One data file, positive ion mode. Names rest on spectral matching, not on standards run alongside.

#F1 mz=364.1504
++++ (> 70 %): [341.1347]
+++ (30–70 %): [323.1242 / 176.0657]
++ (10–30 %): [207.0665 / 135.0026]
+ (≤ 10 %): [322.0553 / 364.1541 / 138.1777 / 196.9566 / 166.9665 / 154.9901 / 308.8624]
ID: No annotation. Observed at 5.7 min.

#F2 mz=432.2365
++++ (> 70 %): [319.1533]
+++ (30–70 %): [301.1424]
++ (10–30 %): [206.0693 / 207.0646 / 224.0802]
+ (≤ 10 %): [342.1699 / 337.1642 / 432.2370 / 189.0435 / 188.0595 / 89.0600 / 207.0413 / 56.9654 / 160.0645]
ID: No annotation. Observed at 5.7 min.

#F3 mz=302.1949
++++ (> 70 %): [102.0915 [C5H12NO+] / 302.1957 [C15H28NO5+ precursor]]
++ (10–30 %): [123.1167 [C9H15+] / 81.0702 [C6H9+]]
+ (≤ 10 %): [84.0811 / 99.0804 / 128.1064 / 62.0606]
ID: Likely formula C15H27NO5 ([M+H]+, ion C15H28NO5+). Confidence 0.98. Observed at 5.0 min.
Chance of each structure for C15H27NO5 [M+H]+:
- CC1(C)CC(OC(=O)CCC(=O)O)CC(C)(C)N1CCO, p=0.60
- CC1(C)CC(O)CC(C)(C)N1CCOC(=O)CCC(=O)O, p=0.05
- CCON1C(C)(C)CC(OC(=O)CCC(=O)O)CC1(C)C, p=0.04
- CC(O)N1C(C)(C)CC(OC(=O)CCC(=O)O)CC1(C)C, p=0.03
- not listed, p=0.28

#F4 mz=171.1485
++++ (> 70 %): [171.1488 [C9H19N2O+ precursor] / 89.0713 [C3H9N2O+ (loss of C6H10)]]
+++ (30–70 %): [72.0449 [C3H6NO+ (loss of C6H13N)]]
++ (10–30 %): [83.0860 [C6H11+ (loss of C3H8N2O)]]
+ (≤ 10 %): [55.0549 [C4H7+]]
ID: Likely formula C9H18N2O ([M+H]+, ion C9H19N2O+). Confidence 0.91. Observed at 5.3 min.
Chance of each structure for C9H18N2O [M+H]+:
- 3-Cyclohexyl-1,1-dimethylurea, CN(C)C(=O)NC1CCCCC1, p=0.28
- not listed, p=0.72

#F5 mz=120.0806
++++ (> 70 %): [120.0808 [C8H10N+ precursor]]
+++ (30–70 %): [103.0544 [C8H7+ (loss of NH3)]]
++ (10–30 %): [93.0702 [C7H9+ (loss of HCN)]]
+ (≤ 10 %): [91.0546 [C7H7+ (loss of CH3N)] / 95.0496]
ID: Composition C8H10N+; not identified further. Confidence 1.00. Observed at 5.3 min.

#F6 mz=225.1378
++++ (> 70 %): [225.1383 [C15H17N2+ precursor]]
++ (10–30 %): [183.0910 [C12H11N2+ (loss of C3H6)] / 169.0881 [C12H11N+•]]
+ (≤ 10 %): [166.0647 [C12H8N+ (loss of C3H9N)] / 208.1123 [C15H14N+ (loss of NH3)] / 209.9997 / 184.1119 [C13H14N+ (loss of C2H3N)] / 210.1161 [C14H14N2+•] / 132.0808 [C9H10N+ (loss of C6H7N)] / 207.1492 / 99.0555]
ID: Likely formula C15H16N2 ([M+H]+, ion C15H17N2+). Confidence 0.87. Observed at 5.6 min.

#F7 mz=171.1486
++++ (> 70 %): [171.1488 [C9H19N2O+ precursor] / 89.0713 [C3H9N2O+ (loss of C6H10)]]
+++ (30–70 %): [72.0449 [C3H6NO+ (loss of C6H13N)]]
++ (10–30 %): [83.0860 [C6H11+ (loss of C3H8N2O)]]
+ (≤ 10 %): [55.0549 [C4H7+]]
ID: Likely formula C9H18N2O ([M+H]+, ion C9H19N2O+). Confidence 0.91. Observed at 4.7 min.
Chance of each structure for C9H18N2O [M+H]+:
- 3-Cyclohexyl-1,1-dimethylurea, CN(C)C(=O)NC1CCCCC1, p=0.28
- not listed, p=0.72

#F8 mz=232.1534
++++ (> 70 %): [85.0288 [C4H5O2+]]
+++ (30–70 %): [232.1539 [C11H22NO4+ precursor]]
++ (10–30 %): [173.0804 [C8H13O4+ (loss of C3H9N)]]
+ (≤ 10 %): [60.0814 [C3H10N+] / 144.1017]
ID: Composition C11H22NO4+; not identified further. Class: Fatty Acyls. Confidence 1.00. Observed at 5.1 min.

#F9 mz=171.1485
++++ (> 70 %): [171.1489 [C9H19N2O+ precursor] / 89.0713 [C3H9N2O+ (loss of C6H10)]]
+++ (30–70 %): [72.0450 [C3H6NO+ (loss of C6H13N)]]
++ (10–30 %): [83.0859 [C6H11+ (loss of C3H8N2O)]]
+ (≤ 10 %): [55.0549 [C4H7+]]
ID: Likely formula C9H18N2O ([M+H]+, ion C9H19N2O+). Confidence 0.91. Observed at 6.0 min.
Chance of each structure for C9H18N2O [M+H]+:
- 3-Cyclohexyl-1,1-dimethylurea, CN(C)C(=O)NC1CCCCC1, p=0.28
- not listed, p=0.72

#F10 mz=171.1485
++++ (> 70 %): [171.1488 [C9H19N2O+ precursor] / 89.0713 [C3H9N2O+ (loss of C6H10)]]
+++ (30–70 %): [72.0450 [C3H6NO+ (loss of C6H13N)]]
++ (10–30 %): [83.0860 [C6H11+ (loss of C3H8N2O)]]
+ (≤ 10 %): [55.0549 [C4H7+]]
ID: Likely formula C9H18N2O ([M+H]+, ion C9H19N2O+). Confidence 0.91. Observed at 5.0 min.
Chance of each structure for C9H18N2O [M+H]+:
- 3-Cyclohexyl-1,1-dimethylurea, CN(C)C(=O)NC1CCCCC1, p=0.28
- not listed, p=0.72

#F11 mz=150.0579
++++ (> 70 %): [56.0501 [C3H6N+ (loss of C2H6O2S)] / 104.0530 [C4H10NS+ (loss of CH2O2)]]
+++ (30–70 %): [133.0315 [C5H9O2S+ (loss of NH3)] / 61.0113 [C2H5S+ (loss of C3H7NO2)]]
++ (10–30 %): [102.0554 [C4H8NO2+ (loss of CH4S)] / 87.0267 [C4H7S+ (loss of CH5NO2)]]
+ (≤ 10 %): [122.0317 / 150.0560 / 74.0603 [C3H8NO+ (loss of C2H4OS)] / 105.0335]
ID: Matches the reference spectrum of Methionine. Formula C5H11NO2S, ion [M+H]+, structure CSCCC(N)C(=O)O. (Carboxylic acids and derivatives). Observed at 6.5 min.

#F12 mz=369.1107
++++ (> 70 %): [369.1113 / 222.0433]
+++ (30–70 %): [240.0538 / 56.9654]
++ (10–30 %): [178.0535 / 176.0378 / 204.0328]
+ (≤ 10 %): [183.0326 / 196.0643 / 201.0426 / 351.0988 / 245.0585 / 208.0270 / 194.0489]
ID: Unassigned. Observed at 5.4 min.

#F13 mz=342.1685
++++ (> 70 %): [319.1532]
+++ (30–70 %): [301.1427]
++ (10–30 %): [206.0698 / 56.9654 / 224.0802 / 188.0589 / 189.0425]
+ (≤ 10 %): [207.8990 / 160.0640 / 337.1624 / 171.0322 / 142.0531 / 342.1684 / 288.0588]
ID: Unknown. Observed at 5.7 min.

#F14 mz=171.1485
++++ (> 70 %): [171.1488 [C9H19N2O+ precursor] / 89.0713 [C3H9N2O+ (loss of C6H10)] / 72.0449 [C3H6NO+ (loss of C6H13N)]]
++ (10–30 %): [83.0860 [C6H11+ (loss of C3H8N2O)]]
+ (≤ 10 %): [55.0548 [C4H7+]]
ID: Likely formula C9H18N2O ([M+H]+, ion C9H19N2O+). Confidence 0.91. Observed at 5.8 min.
Chance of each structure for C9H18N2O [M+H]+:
- 3-Cyclohexyl-1,1-dimethylurea, CN(C)C(=O)NC1CCCCC1, p=0.28
- not listed, p=0.72

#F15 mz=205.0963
++++ (> 70 %): [188.0703 [C11H10NO2+ (loss of NH3)] / 146.0596 [C9H8NO+ (loss of C2H5NO)]]
++ (10–30 %): [144.0800 [C10H10N+ (loss of CH3NO2)] / 118.0652 [C8H8N+ (loss of C3H5NO2)]]
+ (≤ 10 %): [159.0917 [C10H11N2+ (loss of CH2O2)] / 149.0234 / 132.0807 [C9H10N+ (loss of C2H3NO2)] / 170.0603 [C11H8NO+ (loss of H2O + NH3)]]
ID: [M+H]+, C11H12N2O2, NC(Cc1c[nH]c2ccccc12)C(=O)O, Tryptophan [level 2] Ambiguous: O=C(O)CNCc1c[nH]c2ccccc12 fits too. Class: Organoheterocyclic compounds > Indoles and derivatives. Observed at 5.7 min.

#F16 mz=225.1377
++++ (> 70 %): [225.1386 [C15H17N2+ precursor]]
++ (10–30 %): [183.0918 [C12H11N2+ (loss of C3H6)] / 169.0886 [C12H11N+•] / 166.0647 [C12H8N+ (loss of C3H9N)]]
+ (≤ 10 %): [132.0807 [C9H10N+ (loss of C6H7N)] / 184.1125 [C13H14N+ (loss of C2H3N)] / 219.0207 / 100.1124 / 182.0836 [C12H10N2+•] / 208.1103 / 71.0254 / 167.0731]
ID: Likely formula C15H16N2 ([M+H]+, ion C15H17N2+). Confidence 0.88. Observed at 6.3 min.

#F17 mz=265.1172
++++ (> 70 %): [130.0497 [C5H8NO3+ (*C(CCC(=N)O)C(=O)O)]]
++ (10–30 %): [84.0448 [C4H6NO+] / 91.0546 [C7H7+ benzyl/tropylium] / 136.0755 [C8H10NO+ (*N=C(O)Cc1ccccc1)] / 129.0656 [C5H9N2O2+] / 147.0761 [C5H11N2O3+]]
+ (≤ 10 %): [83.0609 [C4H7N2+] / 101.0710 [C4H9N2O+] / 265.1176 [C13H17N2O4+ precursor]]
ID: C13H16N2O4, seen as [M+H]+. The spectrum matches Phenylacetylglutamine, N=C(O)CCC(N=C(O)Cc1ccccc1)C(=O)O (MSI level 2). (Organic acids and derivatives / Carboxylic acids and derivatives). Observed at 4.9 min.

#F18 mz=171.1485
++++ (> 70 %): [171.1488 [C9H19N2O+ precursor] / 89.0713 [C3H9N2O+ (loss of C6H10)]]
+++ (30–70 %): [72.0449 [C3H6NO+ (loss of C6H13N)]]
++ (10–30 %): [83.0860 [C6H11+ (loss of C3H8N2O)]]
+ (≤ 10 %): [55.0548 [C4H7+]]
ID: Likely formula C9H18N2O ([M+H]+, ion C9H19N2O+). Confidence 0.91. Observed at 5.2 min.
Chance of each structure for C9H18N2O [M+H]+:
- 3-Cyclohexyl-1,1-dimethylurea, CN(C)C(=O)NC1CCCCC1, p=0.28
- not listed, p=0.72

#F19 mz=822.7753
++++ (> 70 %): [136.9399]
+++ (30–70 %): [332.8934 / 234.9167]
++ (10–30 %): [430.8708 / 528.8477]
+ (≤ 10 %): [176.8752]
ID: Unassigned. Observed at 6.7 min.

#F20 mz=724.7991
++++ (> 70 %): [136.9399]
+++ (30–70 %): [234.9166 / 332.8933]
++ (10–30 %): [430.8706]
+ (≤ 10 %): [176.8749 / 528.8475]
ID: Unassigned. Observed at 6.7 min.

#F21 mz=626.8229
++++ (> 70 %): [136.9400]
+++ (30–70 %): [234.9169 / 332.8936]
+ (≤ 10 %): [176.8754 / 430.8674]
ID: No annotation. Observed at 6.6 min.

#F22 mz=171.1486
++++ (> 70 %): [171.1488 [C9H19N2O+ precursor] / 89.0713 [C3H9N2O+ (loss of C6H10)]]
+++ (30–70 %): [72.0449 [C3H6NO+ (loss of C6H13N)]]
++ (10–30 %): [83.0859 [C6H11+ (loss of C3H8N2O)]]
+ (≤ 10 %): [55.0549 [C4H7+]]
ID: Likely formula C9H18N2O ([M+H]+, ion C9H19N2O+). Confidence 0.91. Observed at 6.6 min.
Chance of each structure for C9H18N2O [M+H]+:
- 3-Cyclohexyl-1,1-dimethylurea, CN(C)C(=O)NC1CCCCC1, p=0.28
- not listed, p=0.72

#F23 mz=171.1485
++++ (> 70 %): [171.1489 [C9H19N2O+ precursor] / 89.0713 [C3H9N2O+ (loss of C6H10)]]
+++ (30–70 %): [72.0449 [C3H6NO+ (loss of C6H13N)]]
++ (10–30 %): [83.0860 [C6H11+ (loss of C3H8N2O)]]
+ (≤ 10 %): [55.0550 [C4H7+]]
ID: Likely formula C9H18N2O ([M+H]+, ion C9H19N2O+). Confidence 0.91. Observed at 5.5 min.
Chance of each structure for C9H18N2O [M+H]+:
- 3-Cyclohexyl-1,1-dimethylurea, CN(C)C(=O)NC1CCCCC1, p=0.28
- not listed, p=0.72

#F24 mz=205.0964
++++ (> 70 %): [188.0702 [C11H10NO2+ (loss of NH3)] / 146.0597 [C9H8NO+ (loss of C2H5NO)]]
++ (10–30 %): [144.0805 [C10H10N+ (loss of CH3NO2)] / 118.0650 [C8H8N+ (loss of C3H5NO2)]]
+ (≤ 10 %): [159.0913 [C10H11N2+ (loss of CH2O2)] / 132.0807 [C9H10N+ (loss of C2H3NO2)] / 170.0595 [C11H8NO+ (loss of H2O + NH3)]]
ID: Putatively Tryptophan (C11H12N2O2, [M+H]+): NC(Cc1c[nH]c2ccccc12)C(=O)O Ambiguous: O=C(O)CNCc1c[nH]c2ccccc12 fits too. Compound class: Organoheterocyclic compounds / Indoles and derivatives. Observed at 5.5 min.

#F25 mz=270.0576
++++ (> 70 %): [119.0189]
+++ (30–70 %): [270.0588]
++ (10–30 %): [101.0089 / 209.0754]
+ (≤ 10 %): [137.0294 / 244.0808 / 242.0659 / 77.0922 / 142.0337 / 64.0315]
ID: Unassigned. Observed at 5.4 min.

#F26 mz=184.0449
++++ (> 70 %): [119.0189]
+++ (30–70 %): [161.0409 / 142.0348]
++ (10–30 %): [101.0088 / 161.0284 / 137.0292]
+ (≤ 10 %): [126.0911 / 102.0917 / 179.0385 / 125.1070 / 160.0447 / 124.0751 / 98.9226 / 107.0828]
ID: Not annotated. Observed at 6.5 min.

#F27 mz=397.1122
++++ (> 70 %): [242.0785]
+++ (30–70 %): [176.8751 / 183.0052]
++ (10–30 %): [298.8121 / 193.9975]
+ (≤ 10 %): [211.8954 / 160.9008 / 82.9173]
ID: No confident match or formula. Observed at 6.8 min.

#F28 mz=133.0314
++++ (> 70 %): [87.0267 [C4H7S+ (loss of CH2O2)]]
+++ (30–70 %): [61.0113 [C2H5S+ (loss of C3H4O2)]]
++ (10–30 %): [133.0313 [C5H9O2S+ precursor] / 85.0289 [C4H5O2+ (loss of CH4S)]]
+ (≤ 10 %): [58.9957 [C2H3S+ (loss of C3H6O2)] / 85.0110 [C4H5S+ (loss of CH4O2)] / 87.1003 / 105.0006 / 74.9905 / 75.0271 / 77.0062]
ID: Composition C5H9O2S+; not identified further. Class: Lactones. Confidence 1.00. Observed at 6.4 min.

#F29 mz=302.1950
++++ (> 70 %): [302.1952 [C15H28NO5+ precursor] / 102.0915 [C5H12NO+]]
++ (10–30 %): [123.1168 [C9H15+] / 85.0288 [C4H5O2+] / 70.0657 [C4H8N+] / 81.0703 [C6H9+]]
+ (≤ 10 %): [95.0856 [C7H11+] / 99.0805 [C6H11O+] / 60.0813 [C3H10N+] / 62.0605 [C2H8NO+] / 128.1068 / 210.0415 / 71.0858 / 154.0857]
ID: Likely formula C15H27NO5 ([M+H]+, ion C15H28NO5+). Confidence 0.93. Observed at 4.8 min.
Chance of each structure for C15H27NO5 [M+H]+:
- CC1(C)CC(OC(=O)CCC(=O)O)CC(C)(C)N1CCO, p=0.57
- CC1(C)CC(O)CC(C)(C)N1CCOC(=O)CCC(=O)O, p=0.05
- CCON1C(C)(C)CC(OC(=O)CCC(=O)O)CC1(C)C, p=0.04
- CC(O)N1C(C)(C)CC(OC(=O)CCC(=O)O)CC1(C)C, p=0.03
- not listed, p=0.31

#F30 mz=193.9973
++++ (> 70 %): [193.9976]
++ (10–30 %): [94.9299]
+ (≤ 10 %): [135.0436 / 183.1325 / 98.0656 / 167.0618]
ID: No annotation. Observed at 6.7 min.

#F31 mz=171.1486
++++ (> 70 %): [171.1488 [C9H19N2O+ precursor] / 89.0713 [C3H9N2O+ (loss of C6H10)]]
+++ (30–70 %): [72.0449 [C3H6NO+ (loss of C6H13N)]]
++ (10–30 %): [83.0859 [C6H11+ (loss of C3H8N2O)]]
+ (≤ 10 %): [55.0548 [C4H7+]]
ID: Likely formula C9H18N2O ([M+H]+, ion C9H19N2O+). Confidence 0.91. Observed at 6.4 min.
Chance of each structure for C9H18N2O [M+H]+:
- 3-Cyclohexyl-1,1-dimethylurea, CN(C)C(=O)NC1CCCCC1, p=0.28
- not listed, p=0.72

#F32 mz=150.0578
++++ (> 70 %): [104.0530 [C4H10NS+ (loss of CH2O2)] / 56.0501 [C3H6N+ (loss of C2H6O2S)] / 133.0315 [C5H9O2S+ (loss of NH3)]]
+++ (30–70 %): [61.0113 [C2H5S+ (loss of C3H7NO2)] / 102.0551 [C4H8NO2+ (loss of CH4S)]]
++ (10–30 %): [87.0266 [C4H7S+ (loss of CH5NO2)]]
+ (≤ 10 %): [150.0577 [C5H12NO2S+ precursor] / 74.0605 [C3H8NO+ (loss of C2H4OS)] / 74.0242 [C2H4NO2+ (loss of C3H8S)] / 85.0288 [C4H5O2+ (loss of CH7NS)] / 84.0448 [C4H6NO+ (loss of CH6OS)]]
ID: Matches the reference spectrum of Methionine. Formula C5H11NO2S, ion [M+H]+, structure CSCCC(N)C(=O)O. Compound class: Organic acids and derivatives / Carboxylic acids and derivatives. Observed at 6.2 min.

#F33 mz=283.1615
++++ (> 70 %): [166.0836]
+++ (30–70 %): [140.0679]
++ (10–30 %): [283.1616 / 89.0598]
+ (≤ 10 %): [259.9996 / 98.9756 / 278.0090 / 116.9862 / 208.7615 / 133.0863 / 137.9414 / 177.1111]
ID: Not annotated. Observed at 6.3 min.

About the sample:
Organism or sample type: Homo sapiens
MS platform: Q-Exactive HF
Time: before training
Treatment: before mindfulness training (control)
Dataset: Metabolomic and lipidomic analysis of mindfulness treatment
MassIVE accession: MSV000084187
